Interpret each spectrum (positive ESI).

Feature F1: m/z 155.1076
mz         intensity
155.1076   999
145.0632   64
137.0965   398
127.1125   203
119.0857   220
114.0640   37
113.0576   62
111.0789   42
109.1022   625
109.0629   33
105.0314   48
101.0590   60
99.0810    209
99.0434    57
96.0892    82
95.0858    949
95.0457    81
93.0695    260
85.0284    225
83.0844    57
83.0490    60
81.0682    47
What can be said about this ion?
Ion C9H15O2+, likely [M+H]+ of C9H14O2; structure open. Estimated probability 0.91. Elutes at 3.2 min.
Ranked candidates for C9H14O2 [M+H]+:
- 5-pent-1-enyloxolan-2-one, CCCC=CC1CCC(=O)O1 (14%)
- 5-(3-methylbut-1-enyl)oxolan-2-one, CC(C)C=CC1CCC(=O)O1 (4%)
- not listed (82%)
Peaks:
- m/z 155.1076 C9H15O2+ (precursor)
- m/z 137.0965 C9H13O+
- m/z 127.1125 C8H15O+
- m/z 119.0857 C9H11+
- m/z 109.1022 C8H13+
- m/z 101.0590 C5H9O2+
- m/z 99.0810 C6H11O+
- m/z 99.0434 C5H7O2+
- m/z 95.0858 C7H11+
- m/z 93.0695 C7H9+
- m/z 85.0284 C4H5O2+
- m/z 83.0490 C5H7O+

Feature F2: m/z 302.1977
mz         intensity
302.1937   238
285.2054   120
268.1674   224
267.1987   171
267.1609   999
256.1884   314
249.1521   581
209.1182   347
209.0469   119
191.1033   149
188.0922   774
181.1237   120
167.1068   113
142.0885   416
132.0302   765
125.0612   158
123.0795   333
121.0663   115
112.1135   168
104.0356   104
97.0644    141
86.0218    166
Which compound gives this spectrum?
The ion is C15H28NO5+. Estimated probability 0.91. Elutes at 3.0 min.
Peaks:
- m/z 302.1937 C15H28NO5+ (precursor)
- m/z 268.1674 C15H24O4+•
- m/z 267.1609 C15H23O4+
- m/z 209.1182 C12H17O3+
- m/z 188.0922 C8H14NO4+
- m/z 181.1237 C11H17O2+
- m/z 167.1068 C10H15O2+
- m/z 97.0644 C6H9O+

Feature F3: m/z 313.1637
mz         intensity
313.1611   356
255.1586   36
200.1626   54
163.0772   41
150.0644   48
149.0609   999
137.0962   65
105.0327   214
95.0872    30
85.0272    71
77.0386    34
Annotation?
Ion C14H26NaO6+, likely [M+Na]+ of C14H26O6; structure open. This ion alone may not settle the call. Estimated probability 0.90. Elutes at 3.4 min.
Peaks:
- m/z 313.1611 C14H26NaO6+ (precursor)
- m/z 149.0609 C9H9O2+
- m/z 137.0962 C9H13O+
- m/z 85.0272 C2H6NaO2+

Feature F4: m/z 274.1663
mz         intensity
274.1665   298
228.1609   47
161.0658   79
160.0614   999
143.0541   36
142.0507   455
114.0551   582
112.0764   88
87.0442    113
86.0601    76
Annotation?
Ion C13H24NO5+, likely [M+H]+ of C13H23NO5; structure open. Likely class: Carboxylic acids and derivatives. Estimated probability 0.99. Elutes at 2.8 min.
Ranked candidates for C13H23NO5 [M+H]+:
- CCCCCC(=O)CC(NCCCC(=O)O)C(=O)O (in silico) (21%)
- not listed (79%)
Peaks:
- m/z 274.1665 C13H24NO5+ (precursor)
- m/z 228.1609 C12H22NO3+
- m/z 160.0614 C6H10NO4+
- m/z 142.0507 C6H8NO3+
- m/z 114.0551 C5H8NO2+
- m/z 112.0764 C6H10NO+
- m/z 87.0442 C4H7O2+
- m/z 86.0601 C4H8NO+

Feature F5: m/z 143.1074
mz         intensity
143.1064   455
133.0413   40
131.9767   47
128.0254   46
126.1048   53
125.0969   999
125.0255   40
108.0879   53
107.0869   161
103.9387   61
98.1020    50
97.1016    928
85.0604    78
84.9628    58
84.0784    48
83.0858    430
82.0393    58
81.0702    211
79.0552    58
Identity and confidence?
Ion C8H15O2+, likely [M+H]+ of C8H14O2; structure open. Likely class: Lactones. Estimated probability 0.95. Elutes at 2.9 min.
Ranked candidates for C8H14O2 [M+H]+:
- CCCC1CCCC(=O)O1 (38%)
- gamma-Octanolactone, CCCCC1CCC(=O)O1 (12%)
- not listed (50%)
Peaks:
- m/z 143.1064 C8H15O2+ (precursor)
- m/z 125.0969 C8H13O+
- m/z 97.1016 C7H13+
- m/z 83.0858 C6H11+
- m/z 81.0702 C6H9+
- m/z 79.0552 C6H7+

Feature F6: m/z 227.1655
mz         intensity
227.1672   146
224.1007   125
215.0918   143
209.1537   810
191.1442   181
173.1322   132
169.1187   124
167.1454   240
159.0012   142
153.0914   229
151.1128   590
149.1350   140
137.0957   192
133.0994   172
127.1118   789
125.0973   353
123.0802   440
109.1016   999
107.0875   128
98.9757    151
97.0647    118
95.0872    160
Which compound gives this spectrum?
The ion is C13H23O3+. Possibly formed in the source. Estimated probability 1.00. Elutes at 2.9 min.
Peaks:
- m/z 227.1672 C13H23O3+ (precursor)
- m/z 209.1537 C13H21O2+
- m/z 191.1442 C13H19O+
- m/z 173.1322 C13H17+
- m/z 153.0914 C9H13O2+
- m/z 151.1128 C10H15O+
- m/z 137.0957 C9H13O+
- m/z 127.1118 C8H15O+
- m/z 125.0973 C8H13O+
- m/z 123.0802 C8H11O+
- m/z 109.1016 C8H13+
- m/z 97.0647 C6H9O+

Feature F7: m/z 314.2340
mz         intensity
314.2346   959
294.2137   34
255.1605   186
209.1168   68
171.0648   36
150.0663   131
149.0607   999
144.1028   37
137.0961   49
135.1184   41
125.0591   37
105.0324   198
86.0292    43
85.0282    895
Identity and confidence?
CAR 10:1, C17H31NO4, [M+H]+; acylcarnitine by its class-specific fragments. Elutes at 3.4 min.
Peaks:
- m/z 314.2346 C17H32NO4+ (precursor)
- m/z 255.1605 C14H23O4+
- m/z 149.0607 C9H9O2+
- m/z 137.0961 C9H13O+
- m/z 85.0282 C4H5O2+

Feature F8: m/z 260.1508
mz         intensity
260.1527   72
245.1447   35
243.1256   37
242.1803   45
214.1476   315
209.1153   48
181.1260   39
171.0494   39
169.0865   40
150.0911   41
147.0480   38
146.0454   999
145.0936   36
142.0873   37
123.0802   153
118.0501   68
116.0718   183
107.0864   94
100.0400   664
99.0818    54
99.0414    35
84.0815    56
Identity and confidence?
Ion C12H22NO5+, likely [M+H]+ of C12H21NO5; structure open. Likely class: Carboxylic acids and derivatives. Estimated probability 0.94. Elutes at 2.8 min.
Ranked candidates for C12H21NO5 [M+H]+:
- CCCCCC(=O)CC(NC(C)C(=O)O)C(=O)O (in silico) (20%)
- not listed (80%)
Peaks:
- m/z 260.1527 C12H22NO5+ (precursor)
- m/z 150.0911 C9H12NO+
- m/z 146.0454 C5H8NO4+
- m/z 123.0802 C8H11O+
- m/z 118.0501 C4H8NO3+
- m/z 116.0718 C5H10NO2+
- m/z 107.0864 C8H11+
- m/z 100.0400 C4H6NO2+
- m/z 84.0815 C5H10N+

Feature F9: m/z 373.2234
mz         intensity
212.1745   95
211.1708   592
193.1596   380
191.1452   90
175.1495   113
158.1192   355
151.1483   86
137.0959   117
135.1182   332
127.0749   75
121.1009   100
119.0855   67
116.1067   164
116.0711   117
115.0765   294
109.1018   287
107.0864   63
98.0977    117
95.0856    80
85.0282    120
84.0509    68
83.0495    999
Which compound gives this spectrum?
Ion C19H33O7+, likely [M+H]+ of C19H32O7; structure open. Estimated probability 0.94. Elutes at 3.0 min.
Peaks:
- m/z 211.1708 C13H23O2+
- m/z 193.1596 C13H21O+
- m/z 175.1495 C13H19+
- m/z 151.1483 C11H19+
- m/z 137.0959 C9H13O+
- m/z 135.1182 C10H15+
- m/z 127.0749 C7H11O2+
- m/z 121.1009 C9H13+
- m/z 119.0855 C9H11+
- m/z 115.0765 C6H11O2+
- m/z 109.1018 C8H13+
- m/z 107.0864 C8H11+
- m/z 95.0856 C7H11+
- m/z 85.0282 C4H5O2+
- m/z 83.0495 C5H7O+

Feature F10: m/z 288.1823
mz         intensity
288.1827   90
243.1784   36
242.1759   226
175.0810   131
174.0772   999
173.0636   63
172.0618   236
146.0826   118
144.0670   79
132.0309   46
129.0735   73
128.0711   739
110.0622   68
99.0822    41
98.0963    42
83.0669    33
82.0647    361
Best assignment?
Ion C14H26NO5+, likely [M+H]+ of C14H25NO5; structure open. Estimated probability 0.97. Elutes at 2.8 min.
Peaks:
- m/z 288.1827 C14H26NO5+ (precursor)
- m/z 242.1759 C13H24NO3+
- m/z 174.0772 C7H12NO4+
- m/z 172.0618 C7H10NO4+
- m/z 146.0826 C6H12NO3+
- m/z 128.0711 C6H10NO2+
- m/z 98.0963 C6H12N+
- m/z 82.0647 C5H8N+

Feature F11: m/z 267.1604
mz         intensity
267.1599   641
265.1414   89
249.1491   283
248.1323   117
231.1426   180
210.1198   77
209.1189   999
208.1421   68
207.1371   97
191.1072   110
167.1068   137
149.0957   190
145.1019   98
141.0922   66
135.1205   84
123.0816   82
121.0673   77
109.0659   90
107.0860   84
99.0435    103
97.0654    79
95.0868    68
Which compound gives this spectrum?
The ion is C15H23O4+. Estimated probability 1.00. Elutes at 3.0 min.
Peaks:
- m/z 267.1599 C15H23O4+ (precursor)
- m/z 249.1491 C15H21O3+
- m/z 209.1189 C12H17O3+
- m/z 191.1072 C12H15O2+
- m/z 167.1068 C10H15O2+
- m/z 149.0957 C10H13O+
- m/z 145.1019 C11H13+
- m/z 141.0922 C8H13O2+
- m/z 123.0816 C8H11O+
- m/z 109.0659 C7H9O+
- m/z 107.0860 C8H11+
- m/z 99.0435 C5H7O2+
- m/z 97.0654 C6H9O+
- m/z 95.0868 C7H11+

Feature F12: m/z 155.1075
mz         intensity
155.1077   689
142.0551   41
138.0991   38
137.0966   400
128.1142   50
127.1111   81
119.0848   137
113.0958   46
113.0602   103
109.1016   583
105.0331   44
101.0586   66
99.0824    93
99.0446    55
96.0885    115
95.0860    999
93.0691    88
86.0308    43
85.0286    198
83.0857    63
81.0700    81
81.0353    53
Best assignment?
The ion is C9H15O2+. Estimated probability 1.00. Elutes at 3.3 min.
Peaks:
- m/z 155.1077 C9H15O2+ (precursor)
- m/z 137.0966 C9H13O+
- m/z 113.0958 C7H13O+
- m/z 113.0602 C6H9O2+
- m/z 109.1016 C8H13+
- m/z 99.0446 C5H7O2+
- m/z 95.0860 C7H11+
- m/z 85.0286 C4H5O2+
- m/z 83.0857 C6H11+
- m/z 81.0700 C6H9+

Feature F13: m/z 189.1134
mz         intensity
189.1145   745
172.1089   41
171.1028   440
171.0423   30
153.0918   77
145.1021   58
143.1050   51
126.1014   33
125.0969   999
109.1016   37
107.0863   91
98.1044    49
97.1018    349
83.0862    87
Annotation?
[M+H]+ of Azelaic acid (C9H16O4); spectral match. O=C(O)CCCCCCCC(=O)O Lipid shorthand: FA 9:1;O2. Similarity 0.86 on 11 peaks. Elutes at 3.0 min.
Peaks:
- m/z 189.1145 C9H17O4+ (precursor)
- m/z 171.1028 C9H15O3+
- m/z 153.0918 C9H13O2+
- m/z 125.0969 C8H13O+
- m/z 107.0863 C8H11+
- m/z 97.1018 C7H13+
- m/z 83.0862 C6H11+

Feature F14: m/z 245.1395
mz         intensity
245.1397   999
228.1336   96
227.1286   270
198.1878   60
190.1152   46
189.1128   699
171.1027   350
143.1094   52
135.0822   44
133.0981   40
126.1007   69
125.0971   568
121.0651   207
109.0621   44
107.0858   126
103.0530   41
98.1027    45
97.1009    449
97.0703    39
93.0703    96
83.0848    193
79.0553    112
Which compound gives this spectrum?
The ion is C12H21O5+. Estimated probability 0.99. Elutes at 2.9 min.
Peaks:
- m/z 245.1397 C12H21O5+ (precursor)
- m/z 227.1286 C12H19O4+
- m/z 189.1128 C9H17O4+
- m/z 171.1027 C9H15O3+
- m/z 125.0971 C8H13O+
- m/z 121.0651 C8H9O+
- m/z 107.0858 C8H11+
- m/z 97.1009 C7H13+
- m/z 93.0703 C7H9+
- m/z 83.0848 C6H11+
- m/z 79.0553 C6H7+

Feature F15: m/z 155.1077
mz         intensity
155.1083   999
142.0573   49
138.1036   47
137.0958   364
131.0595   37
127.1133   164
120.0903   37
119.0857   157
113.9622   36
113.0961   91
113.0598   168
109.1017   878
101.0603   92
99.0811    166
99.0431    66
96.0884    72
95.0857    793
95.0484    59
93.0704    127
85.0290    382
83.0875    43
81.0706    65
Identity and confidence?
The ion is C9H15O2+. Estimated probability 1.00. Elutes at 3.2 min.
Peaks:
- m/z 155.1083 C9H15O2+ (precursor)
- m/z 137.0958 C9H13O+
- m/z 119.0857 C9H11+
- m/z 113.0961 C7H13O+
- m/z 113.0598 C6H9O2+
- m/z 109.1017 C8H13+
- m/z 101.0603 C5H9O2+
- m/z 99.0811 C6H11O+
- m/z 95.0857 C7H11+
- m/z 93.0704 C7H9+
- m/z 85.0290 C4H5O2+
- m/z 81.0706 C6H9+

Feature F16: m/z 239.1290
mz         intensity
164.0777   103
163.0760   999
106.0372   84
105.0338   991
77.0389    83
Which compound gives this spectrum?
Ion C13H19O4+, likely [M+H]+ of C13H18O4; structure open. Likely class: Benzene and substituted derivatives. Estimated probability 0.99. Elutes at 3.4 min.
Ranked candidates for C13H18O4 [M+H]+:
- 1-(2-hydroxypropoxy)propan-2-yl benzoate, CC(O)COCC(C)OC(=O)c1ccccc1 (30%)
- 3-(3-hydroxypropoxy)propyl benzoate, O=C(OCCCOCCCO)c1ccccc1 (12%)
- 2-(2-hydroxypropoxy)propyl benzoate, CC(O)COC(C)COC(=O)c1ccccc1 (6%)
- 1-(1-hydroxypropan-2-yloxy)propan-2-yl benzoate, CC(CO)OCC(C)OC(=O)c1ccccc1 (6%)
- 2-(1-hydroxypropan-2-yloxy)propyl benzoate, CC(CO)OC(C)COC(=O)c1ccccc1 (3%)
- not listed (43%)
Peaks:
- m/z 163.0760 C10H11O2+
- m/z 105.0338 C7H5O+
- m/z 77.0389 C6H5+

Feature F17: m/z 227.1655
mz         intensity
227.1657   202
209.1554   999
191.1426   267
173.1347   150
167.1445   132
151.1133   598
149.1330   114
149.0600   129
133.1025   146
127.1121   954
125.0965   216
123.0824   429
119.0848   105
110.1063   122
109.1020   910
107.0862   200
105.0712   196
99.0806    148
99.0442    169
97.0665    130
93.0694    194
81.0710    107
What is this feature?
The ion is C13H23O3+. Possibly formed in the source. Estimated probability 1.00. Elutes at 3.0 min.
Peaks:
- m/z 227.1657 C13H23O3+ (precursor)
- m/z 209.1554 C13H21O2+
- m/z 191.1426 C13H19O+
- m/z 167.1445 C11H19O+
- m/z 149.1330 C11H17+
- m/z 133.1025 C10H13+
- m/z 127.1121 C8H15O+
- m/z 125.0965 C8H13O+
- m/z 109.1020 C8H13+
- m/z 107.0862 C8H11+
- m/z 105.0712 C8H9+
- m/z 99.0806 C6H11O+
- m/z 99.0442 C5H7O2+
- m/z 93.0694 C7H9+
- m/z 81.0710 C6H9+

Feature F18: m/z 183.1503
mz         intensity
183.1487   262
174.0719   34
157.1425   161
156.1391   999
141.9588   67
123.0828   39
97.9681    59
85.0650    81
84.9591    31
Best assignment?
Ion C10H19N2O+, likely [M+H]+ of C10H18N2O; structure open. Estimated probability 0.92. Elutes at 3.2 min.
Ranked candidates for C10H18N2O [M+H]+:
- 2-methyl-2-(oxolan-2-ylmethylamino)butanenitrile, CCC(C)(C#N)NCC1CCCO1 (4%)
- 2-(oxolan-2-ylmethylamino)pentanenitrile, CCCC(C#N)NCC1CCCO1 (3%)
- CN(CC1CCCO1)C(C)(C)C#N (3%)
- not listed (90%)
Peaks:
- m/z 183.1487 C10H19N2O+ (precursor)
- m/z 156.1391 C9H18NO+
- m/z 85.0650 C5H9O+

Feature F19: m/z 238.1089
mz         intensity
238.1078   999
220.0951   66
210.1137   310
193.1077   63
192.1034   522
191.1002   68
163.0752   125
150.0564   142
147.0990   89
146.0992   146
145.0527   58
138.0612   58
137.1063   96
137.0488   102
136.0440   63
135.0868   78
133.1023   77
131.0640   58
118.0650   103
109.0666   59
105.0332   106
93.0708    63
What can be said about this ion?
The ion is C12H16NO4+. Estimated probability 0.97. Elutes at 3.0 min.
Peaks:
- m/z 238.1078 C12H16NO4+ (precursor)
- m/z 210.1137 C11H16NO3+
- m/z 192.1034 C11H14NO2+
- m/z 163.0752 C10H11O2+
- m/z 150.0564 C8H8NO2+
- m/z 145.0527 C9H7NO+•
- m/z 133.1023 C10H13+
- m/z 118.0650 C8H8N+
- m/z 105.0332 C7H5O+
- m/z 93.0708 C7H9+

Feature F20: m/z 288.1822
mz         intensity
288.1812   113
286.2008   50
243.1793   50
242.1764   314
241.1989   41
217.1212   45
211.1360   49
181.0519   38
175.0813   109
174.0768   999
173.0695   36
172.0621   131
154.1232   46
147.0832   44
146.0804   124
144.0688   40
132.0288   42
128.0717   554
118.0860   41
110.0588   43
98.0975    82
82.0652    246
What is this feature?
Ion C14H26NO5+, likely [M+H]+ of C14H25NO5; structure open. Likely class: Carboxylic acids and derivatives. Estimated probability 0.95. Elutes at 2.8 min.
Peaks:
- m/z 288.1812 C14H26NO5+ (precursor)
- m/z 242.1764 C13H24NO3+
- m/z 174.0768 C7H12NO4+
- m/z 154.1232 C9H16NO+
- m/z 132.0288 C4H6NO4+
- m/z 128.0717 C6H10NO2+
- m/z 118.0860 C5H12NO2+
- m/z 98.0975 C6H12N+
- m/z 82.0652 C5H8N+

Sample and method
Organism or sample type: Homo sapiens
Acquired on: maXis
Extract: 90% EtOH
Treatment: antibiotic use within <1 week
Material: stool
Clinical group: born by C-section
Data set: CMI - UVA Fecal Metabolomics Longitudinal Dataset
Keywords: CMI, GNPS, Fecal, Metabolomics
